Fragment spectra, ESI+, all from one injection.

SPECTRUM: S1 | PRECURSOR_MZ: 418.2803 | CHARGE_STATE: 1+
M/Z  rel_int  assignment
383.2432  32  C21H35O6+ loss of H2O + NH3
229.1437  90  C12H21O4+
173.1174  42  C9H17O3+
155.1068  19  C9H15O2+
137.0964  7  C9H13O+
119.0857  9  C9H11+
111.0805  5  C7H11O+
109.1013  100  C8H13+
95.0856  7  C7H11+
81.0700  5  C6H9+
-> Best ion formula, uncertain: C21H40NO7+. Retention time: 5.0 min.

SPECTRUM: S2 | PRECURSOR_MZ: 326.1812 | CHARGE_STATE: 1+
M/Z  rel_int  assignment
283.1751  31  C12H27O7+ loss of HNCO
239.1492  3
195.1225  3
177.1120  10  C8H17O4+
133.0859  47  C6H13O3+
89.0598  100  C4H9O2+
88.0394  51  C3H6NO2+
87.0444  3
-> The ion is C13H28NO8+. Retention time: 2.1 min.

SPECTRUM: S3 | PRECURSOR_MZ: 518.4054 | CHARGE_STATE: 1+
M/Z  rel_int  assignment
483.3677  43  C28H51O6+ loss of H2O + NH3
313.2733  100  C19H37O3+
245.1386  50  C12H21O5+
227.1282  53  C12H19O4+
189.1125  36  C9H17O4+
125.0961  56  C8H13O+
107.0856  18  C8H11+
97.1012  42  C7H13+
95.0855  13  C7H11+
83.0856  16  C6H11+
-> The ion is C28H56NO7+. Retention time: 7.7 min.

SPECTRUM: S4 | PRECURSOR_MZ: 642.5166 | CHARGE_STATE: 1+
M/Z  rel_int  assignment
625.4890  6  C33H69O10+ loss of NH3
299.2950  4  C19H39O2+
177.1122  12  C8H17O4+
133.0859  40  C6H13O3+
117.0910  7  C6H13O2+
97.1012  6  C7H13+
89.0598  100  C4H9O2+
87.0442  7  C4H7O2+
85.1013  17  C6H13+
83.0856  4
-> The ion is C33H72NO10+. Retention time: 7.5 min.

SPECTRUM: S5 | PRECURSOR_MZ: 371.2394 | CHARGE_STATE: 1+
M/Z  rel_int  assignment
326.1823  3
283.1754  100  C12H27O7+ loss of C3H8N2O
239.1494  2
177.1126  15  C8H17O4+
133.0859  46  C6H13O3+
89.0598  76  C4H9O2+
88.0395  17  C3H6NO2+
87.0441  4
-> Likely formula C15H31NO8 ([M+NH4]+, ion C15H35N2O8+). Retention time: 2.1 min.
Ranked candidates for C15H31NO8 [M+NH4]+: CC(N)C(=O)OCCOCCOCCOCCOCCOCCO (in silico): 0.07; CCNC(=O)OCCOCCOCCOCCOCCOCCO (in silico): 0.06; not listed: 0.87

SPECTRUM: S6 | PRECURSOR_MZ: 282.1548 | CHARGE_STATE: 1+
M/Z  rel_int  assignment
241.0177  2
239.1490  44  C10H23O6+ loss of HNCO
195.1229  2
177.1121  5  C8H17O4+
151.0962  2
133.0860  45  C6H13O3+
89.0598  90  C4H9O2+
88.0394  100  C3H6NO2+
-> The ion is C11H24NO7+. Retention time: 1.4 min.

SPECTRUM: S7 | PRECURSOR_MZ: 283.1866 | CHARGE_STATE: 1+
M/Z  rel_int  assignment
237.0813  36
209.0864  70
208.0834  26
195.1228  60  C8H19O5+ loss of C3H8N2O
165.0615  35
164.0563  26
133.0859  37  C6H13O3+
89.0598  58  C4H9O2+
88.0393  100  C3H6NO2+
87.0442  18  C4H7O2+
-> Likely formula C11H23NO6 ([M+NH4]+, ion C11H27N2O6+). Likely class: Carboxylic acids and derivatives. Retention time: 0.7 min.
Ranked candidates for C11H23NO6 [M+NH4]+: 2-[2-[2-(2-ethoxyethoxy)ethoxy]ethoxy]ethyl carbamate, CCOCCOCCOCCOCCOC(N)=O: 0.04; NCCC(=O)OCCOCCOCCOCCO: 0.04; CCNC(=O)OCCOCCOCCOCCO (in silico): 0.03; not listed: 0.89

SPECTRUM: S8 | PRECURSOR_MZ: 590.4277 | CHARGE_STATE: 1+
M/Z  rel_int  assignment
291.2319  17  C19H31O2+
247.2059  13  C17H27O+
207.1381  11  C13H19O2+
165.0910  9  C10H13O2+
149.0963  100  C10H13O+
147.0805  11  C10H11O+
133.0860  24
121.0648  44  C8H9O+
89.0598  46
85.1013  9  C6H13+
-> Likely formula C31H56O9 ([M+NH4]+, ion C31H60NO9+). Retention time: 6.4 min.
Ranked candidates for C31H56O9 [M+NH4]+: CCCCCCCCCc1ccc(OCCOCCOCCOCCOCCOCCOCCOCCO)cc1: 0.27; CCCCCCCCCc1ccccc1OCCOCCOCCOCCOCCOCCOCCOCCO: 0.05; CCCCCCC(C)(C)c1ccc(OCCOCCOCCOCCOCCOCCOCCOCCO)cc1: 0.04; not listed: 0.64

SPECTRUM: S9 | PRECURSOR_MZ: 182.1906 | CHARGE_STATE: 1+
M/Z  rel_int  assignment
182.1904  100  precursor
172.0684  3
150.0626  1
122.1045  1
100.1121  15  C6H14N+ loss of C6H10
83.0857  7  C6H11+ loss of C6H13N
-> The ion is C12H24N+. Retention time: 2.9 min.

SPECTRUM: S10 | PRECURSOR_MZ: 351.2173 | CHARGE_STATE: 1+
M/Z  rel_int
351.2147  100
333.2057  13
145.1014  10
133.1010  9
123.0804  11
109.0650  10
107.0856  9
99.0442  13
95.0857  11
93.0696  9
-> Unassigned. Retention time: 4.5 min.

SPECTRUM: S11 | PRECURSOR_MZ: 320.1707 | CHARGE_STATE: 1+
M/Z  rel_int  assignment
320.1710  42  precursor
302.1756  2
302.1417  2
249.1342  2
99.0441  100  C5H7O2+
87.0441  18  C4H7O2+
-> Best ion formula, uncertain: C14H26NO7+. Likely class: Carboxylic acids and derivatives. Retention time: 2.3 min.

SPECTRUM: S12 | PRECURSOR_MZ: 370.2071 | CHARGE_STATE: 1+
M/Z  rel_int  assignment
327.2015  17  C14H31O8+ loss of HNCO
283.1762  2
177.1124  10  C8H17O4+
133.0859  51  C6H13O3+
89.0598  100  C4H9O2+
88.0394  35  C3H6NO2+
87.0442  3
-> Best ion formula, uncertain: C15H32NO9+. Retention time: 2.4 min.

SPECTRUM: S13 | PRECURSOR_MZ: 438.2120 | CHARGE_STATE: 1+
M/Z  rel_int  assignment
292.2020  17
275.1753  8
249.1122  100  C14H17O4+
218.1181  9  C13H16NO2+
204.1022  25  C12H14NO2+
200.1279  29  C10H18NO3+
184.0736  11  C9H12O4+•
182.1176  19  C10H16NO2+
159.0808  6  C11H11O+
147.0443  31  C9H7O2+
-> The ion is C22H32NO8+. Retention time: 2.9 min.

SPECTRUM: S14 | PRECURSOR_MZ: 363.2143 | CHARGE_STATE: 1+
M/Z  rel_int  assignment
363.2136  100  precursor
151.1119  10  C10H15O+
135.0808  10  C9H11O+
123.0805  14  C8H11O+
109.0647  11  C7H9O+
107.0857  10  C8H11+
105.0700  10  C8H9+
95.0855  12  C7H11+
93.0699  10  C7H9+
81.0700  19  C6H9+
-> The ion is C19H32NaO5+. Another ion of the same compound would help confirm this. Retention time: 5.4 min.

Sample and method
Species named by the depositors: Homo sapiens
Instrument: Q Exactive
Setting: house
Material: surface swab
Extract: ethanol
Data set: Homechem LCMS data
Accession: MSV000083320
